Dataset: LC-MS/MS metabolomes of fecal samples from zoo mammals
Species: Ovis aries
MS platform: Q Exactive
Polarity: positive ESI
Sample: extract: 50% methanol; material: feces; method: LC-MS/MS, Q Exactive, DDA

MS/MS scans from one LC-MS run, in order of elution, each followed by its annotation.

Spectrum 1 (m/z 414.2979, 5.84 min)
339.2679 100 C24H35O+, 76.0393 87 C2H6NO2+, 321.2572 77 C24H33+, 215.1794 62 C16H23+,
158.0812 49 C7H12NO3+, 211.1478 44 C16H19+, 161.1325 39 C12H17+, 135.1167 35 C10H15+,
229.1593 34 C16H21O+, 201.1636 34 C15H21+
Assignment: Neutral formula C26H43NO5 ([M+H-2H2O]+); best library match Glycoursodeoxycholic acid, SMILES CC(CCC(=O)NCC(=O)O)C1CCC2C3C(O)CC4CC(O)CCC4(C)C3CCC12C. Ambiguous: glycodeoxycholic acid (CC(CCC(=O)NCC(=O)O)C1CCC2C3CCC4CC(O)CCC4(C)C3CC(O)C12C) fits too.

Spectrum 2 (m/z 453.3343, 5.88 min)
201.1636 100 C15H21+, 189.1637 80 C14H21+, 187.1479 75 C14H19+, 219.1744 55 C15H23O+,
119.0856 50 C9H11+, 107.0854 49 C8H11+, 95.0854 47 C7H11+, 121.1011 45 C9H13+,
213.1636 44 C16H21+, 407.3295 42 C29H43O+
Assignment: Ion formula C30H45O3+; adduct and structure open.

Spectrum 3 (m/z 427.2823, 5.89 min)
253.1949 100 C19H25+, 211.0961 45 C11H15O4+, 215.1791 29 C16H23+, 409.2719 27 C27H37O3+,
99.0441 24 C5H7O2+, 271.2055 21 C19H27O+, 107.0856 19 C8H11+, 427.2857 17 C27H39O4+ precursor,
127.0388 14 C6H7O3+, 157.1017 13 C12H13+
Assignment: Ion formula C27H39O4+; adduct and structure open.

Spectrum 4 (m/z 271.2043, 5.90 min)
271.2054 100 C19H27O+ precursor, 253.1947 84 C19H25+, 161.1323 12 C12H17+, 159.1168 11 C12H15+,
171.1167 8 C13H15+, 211.1483 7 C16H19+, 147.1168 7 C11H15+, 145.1009 7 C11H13+,
230.2475 6, 121.1014 6 C9H13+
Assignment: Ion formula C19H27O+; adduct and structure open.

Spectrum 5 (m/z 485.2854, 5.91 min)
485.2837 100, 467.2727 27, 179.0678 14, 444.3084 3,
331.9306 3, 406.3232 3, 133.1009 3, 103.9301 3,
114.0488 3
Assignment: No annotation.

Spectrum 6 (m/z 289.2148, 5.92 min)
271.2054 100 C19H27O+, 253.1946 82 C19H25+, 159.1168 35 C12H15+, 95.0855 29 C7H11+,
289.2160 29 C19H29O2+ precursor, 145.1011 29 C11H13+, 107.0856 20 C8H11+, 147.1165 19 C11H15+,
60.0447 18, 193.0759 17
Assignment: Ion formula C19H29O2+; adduct and structure open.
Candidates, with the chance of each: Dehydroepiandrosterone, CC12CCC3C(CC=C4CC(O)CCC43C)C1CCC2=O as [M+H]+ (0.18); CC12CCC(O)CC1=CCC1C2CCC2(C)C1CC1OC12 as [M+H]+ (0.07); beta-AET, CC12CCC(O)CC1=CC(O)C1C2CCC2(C)C(O)CCC12 as [M+H-H2O]+ (0.04); other (0.71)

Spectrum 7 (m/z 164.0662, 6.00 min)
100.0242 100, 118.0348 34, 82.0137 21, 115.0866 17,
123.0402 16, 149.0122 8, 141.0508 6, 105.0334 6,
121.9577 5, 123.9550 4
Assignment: Unassigned.

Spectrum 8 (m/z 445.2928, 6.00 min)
253.1947 100 C19H25+, 271.2052 75 C19H27O+, 99.0804 49 C6H11O+, 99.0440 18 C5H7O2+,
445.2956 18 C27H41O5+ precursor, 427.2836 18 C27H39O4+, 147.1168 16 C11H15+, 409.2733 11 C27H37O3+,
173.1327 11 C13H17+, 269.1894 10 C19H25O+
Assignment: Ion formula C27H41O5+; adduct and structure open. Class: Steroids and steroid derivatives.

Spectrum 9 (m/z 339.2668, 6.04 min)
339.2691 100 C24H35O+ precursor, 321.2571 96 C24H33+, 95.0857 12 C7H11+, 135.1168 10 C10H15+,
227.1785 9 C17H23+, 241.1953 5 C18H25+, 159.1169 5 C12H15+, 161.1319 5 C12H17+,
85.0650 4 C5H9O+, 81.0699 4 C6H9+
Assignment: Ion formula C24H35O+; adduct and structure open.

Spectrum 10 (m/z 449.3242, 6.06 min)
273.2209 100 C19H29O+, 271.2052 65 C19H27O+, 289.2158 51 C19H29O2+, 255.2104 47 C19H27+,
253.1948 22, 109.0648 19 C7H9O+, 161.1324 15 C12H17+, 174.0549 15,
431.3150 12 C27H43O4+, 113.0597 7 C6H9O2+
Assignment: Ion formula C27H45O5+; adduct and structure open.

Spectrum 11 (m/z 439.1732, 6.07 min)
365.1015 100 C21H17O6+, 383.1116 48 C21H19O7+, 439.1740 33 C25H27O7+ precursor, 323.0550 31 C18H11O6+,
311.0549 11 C17H11O6+, 337.1061 6 C20H17O5+, 109.1011 4 C8H13+, 133.1012 4,
95.0855 4, 81.0700 3
Assignment: C25H27O7+; most likely C25H26O7 as [M+H]+. No structure assigned. Class: Flavonoids.

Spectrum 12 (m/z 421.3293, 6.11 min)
367.2993 100 C26H39O+, 385.3094 56 C26H41O2+, 215.1794 55 C16H23+, 376.2584 48,
349.2890 43 C26H37+, 95.0854 42 C7H11+, 113.0961 28 C7H13O+, 241.1943 27,
213.1638 18 C16H21+, 109.1013 18 C8H13+
Assignment: Ion formula C26H45O4+; adduct and structure open.

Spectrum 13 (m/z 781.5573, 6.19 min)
309.2573 100 C23H33+, 355.2626 72 C24H35O2+, 373.2732 30 C24H37O3+, 337.2520 24 C24H33O+,
145.1011 15 C11H13+, 319.2416 8 C24H31+, 149.1328 4 C11H17+, 327.2682 4 C23H35O+,
245.1532 4 C16H21O2+, 215.1793 4
Assignment: Ion formula C48H77O8+; adduct and structure open.

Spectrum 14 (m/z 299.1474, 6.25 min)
135.0803 100 C9H11O+, 69.0336 86 C4H5O+, 107.0855 46 C8H11+, 129.0545 44 C6H9O3+,
111.0439 34 C6H7O2+, 83.0491 31 C5H7O+, 258.2789 28, 85.0284 26 C4H5O2+,
147.0650 18 C6H11O4+, 103.0387 11 C4H7O3+
Assignment: C15H23O6+; most likely C15H22O6 as [M+H]+. No structure assigned.
Candidates for C15H22O6 [M+H]+, with the chance of each: Cc1ccc(C2OCC(O)C(C(O)C(O)CO)O2)cc1C (0.14); Cc1ccc(C2OC(CO)C(O)C(C(O)CO)O2)cc1C (0.11); Cc1ccc(C2OCC(O)C(C(O)C(O)CO)O2)c(C)c1 (0.05); other (0.70)

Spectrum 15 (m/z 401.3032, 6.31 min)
401.3052 100 C26H41O3+ precursor, 215.1795 39 C16H23+, 317.2475 28 C21H33O2+, 167.1066 19 C10H15O2+,
383.2932 18 C26H39O2+, 255.2100 15 C19H27+, 273.2216 12 C19H29O+, 125.0963 12 C8H13O+,
299.2364 11 C21H31O+, 147.1170 11 C11H15+
Assignment: Ion formula C26H41O3+; adduct and structure open.

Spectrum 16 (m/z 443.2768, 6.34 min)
269.1891 100 C19H25O+, 265.1583 81 C19H21O+, 251.1793 45 C19H23+, 443.2759 42 C27H39O5+ precursor,
81.0699 32 C6H9+, 301.1791 31 C19H25O3+, 113.0596 31 C6H9O2+, 425.2668 30 C27H37O4+,
287.2017 29, 283.1692 28 C19H23O2+
Assignment: Ion formula C27H39O5+; adduct and structure open.

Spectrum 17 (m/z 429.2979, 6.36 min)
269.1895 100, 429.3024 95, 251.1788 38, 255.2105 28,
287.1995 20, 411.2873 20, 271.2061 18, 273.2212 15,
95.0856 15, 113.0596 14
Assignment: Unassigned.

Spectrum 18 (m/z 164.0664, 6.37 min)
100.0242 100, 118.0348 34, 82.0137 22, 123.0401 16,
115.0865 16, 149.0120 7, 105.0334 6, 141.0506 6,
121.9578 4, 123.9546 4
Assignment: No annotation.

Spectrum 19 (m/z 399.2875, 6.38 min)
399.2888 100 C26H39O3+ precursor, 315.2321 51 C21H31O2+, 231.1739 22 C16H23O+, 109.0649 20 C7H9O+,
269.1903 15 C19H25O+, 109.1014 15 C8H13+, 213.1633 14 C16H21+, 95.0854 12 C7H11+,
147.1175 11 C11H15+, 297.2201 6 C21H29O+
Assignment: Ion formula C26H39O3+; adduct and structure open.

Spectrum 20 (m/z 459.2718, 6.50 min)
285.1844 100 C19H25O2+, 267.1738 34 C19H23O+, 257.1896 21 C18H25O+, 239.1791 19 C18H23+,
107.0855 8 C8H11+, 249.1632 5 C19H21+, 99.0439 4 C5H7O2+, 197.1321 4
Assignment: Ion formula C27H39O6+; adduct and structure open.

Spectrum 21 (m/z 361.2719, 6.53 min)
325.2520 100 C23H33O+, 307.2411 67 C23H31+, 299.2368 55 C21H31O+, 343.2608 40,
361.2735 32 C23H37O3+ precursor, 109.1013 22 C8H13+, 121.1012 21 C9H13+, 243.2104 20 C18H27+,
187.1481 18 C14H19+, 281.2250 18
Assignment: Ion formula C23H37O3+; adduct and structure open.

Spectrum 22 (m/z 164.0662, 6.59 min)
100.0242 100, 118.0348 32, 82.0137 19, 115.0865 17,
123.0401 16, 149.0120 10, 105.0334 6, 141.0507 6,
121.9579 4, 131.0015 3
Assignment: Unknown.

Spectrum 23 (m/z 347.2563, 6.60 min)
255.2102 100 C19H27+, 329.2474 26 C22H33O2+, 113.0711 10, 232.0138 10,
273.2206 10 C19H29O+, 339.3490 8, 217.0504 7, 50.0118 4
Assignment: Ion formula C22H35O3+; adduct and structure open.
Candidates for C22H34O3 [M+H]+, with the chance of each: Androstanolone propionate, CCC(=O)OC1CCC2C3CCC4CC(=O)CCC4(C)C3CCC12C (0.17); CCOC(=O)C1(C)CCCC2(C)C3CCC4(C)CC3(CCC12)CC4=O (0.04); other (0.79)

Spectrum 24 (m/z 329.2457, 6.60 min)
255.2106 100 C19H27+, 329.2479 35 C22H33O2+ precursor, 147.1172 16 C11H15+, 109.1013 13 C8H13+,
161.1321 11 C12H17+, 173.1323 11 C13H17+, 193.1220 11 C12H17O2+, 219.1368 9,
256.2180 8, 145.1008 8 C11H13+
Assignment: Ion formula C22H33O2+; adduct and structure open. Class: Steroids and steroid derivatives.

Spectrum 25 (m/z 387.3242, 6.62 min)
135.1165 100 C10H15+, 215.1792 96 C16H23+, 351.3037 93 C26H39+, 369.3153 92 C26H41O+,
387.3246 88 C26H43O2+ precursor, 149.1325 84 C11H17+, 95.0853 84 C7H11+, 109.1011 81 C8H13+,
121.1010 74 C9H13+, 81.0699 74 C6H9+
Assignment: Ion formula C26H43O2+; adduct and structure open.
Candidates for C26H42O2 [M+H]+, with the chance of each: CC(=O)CCCC(C)C1CCC2C3CC=C4CC(O)CCC4(C)C3CCC12C (0.08); CCC(=O)CCC(C)C1CCC2C3CC=C4CC(O)CCC4(C)C3CCC12C (0.06); other (0.86)

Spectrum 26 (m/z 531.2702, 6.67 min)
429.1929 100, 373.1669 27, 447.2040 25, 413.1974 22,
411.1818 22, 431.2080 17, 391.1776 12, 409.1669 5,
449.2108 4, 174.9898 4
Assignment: Unassigned.

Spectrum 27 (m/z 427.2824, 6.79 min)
283.1688 100 C19H23O2+, 181.1220 65 C11H17O2+, 69.0700 58 C5H9+, 409.2710 47,
427.2837 41 C27H39O4+ precursor, 95.0856 33 C7H11+, 125.0962 31 C8H13O+, 217.0501 31 C12H9O4+,
237.1639 28 C18H21+, 115.0754 27 C6H11O2+
Assignment: Ion formula C27H39O4+; adduct and structure open.

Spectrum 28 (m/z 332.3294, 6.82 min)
332.3304 100 C23H42N+ precursor, 91.0542 28 C7H7+, 240.2684 27 C16H34N+, 58.0654 8 C3H8N+,
95.0853 1 C7H11+, 260.1367 1, 136.0625 1, 291.2030 1,
60.0446 1, 242.0230 1
Assignment: Ion formula C23H42N+; adduct and structure open.

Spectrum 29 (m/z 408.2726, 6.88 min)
220.1694 100 C14H22NO+, 125.0961 21 C8H13O+, 238.1796 13 C14H24NO2+, 97.1010 12 C7H13+,
408.2718 12 C23H38NO5+ precursor, 372.2512 11, 189.1119 11 C9H17O4+, 293.2076 6,
116.0706 5 C5H10NO2+, 390.2638 3
Assignment: C23H38NO5+; most likely C23H37NO5 as [M+H]+. No structure assigned.

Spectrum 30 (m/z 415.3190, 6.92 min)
255.2104 100 C19H27+, 273.2208 33, 397.3091 15 C27H41O2+, 113.0596 9 C6H9O2+,
119.0855 8 C9H11+, 415.3206 8 C27H43O3+ precursor, 217.1950 8 C16H25+, 327.2678 7,
161.1323 7 C12H17+, 121.1010 7 C9H13+
Assignment: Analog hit: Tigogenin | CC1CCC2(OC1)OC1CC3C4CCC5CC(O)CCC5(C)C4CCC3(C)C1C2C | [M+H-H2O]+ | delta +15.9949 | +O. Ion formula C27H43O3+. The formula is firmer than the structure.
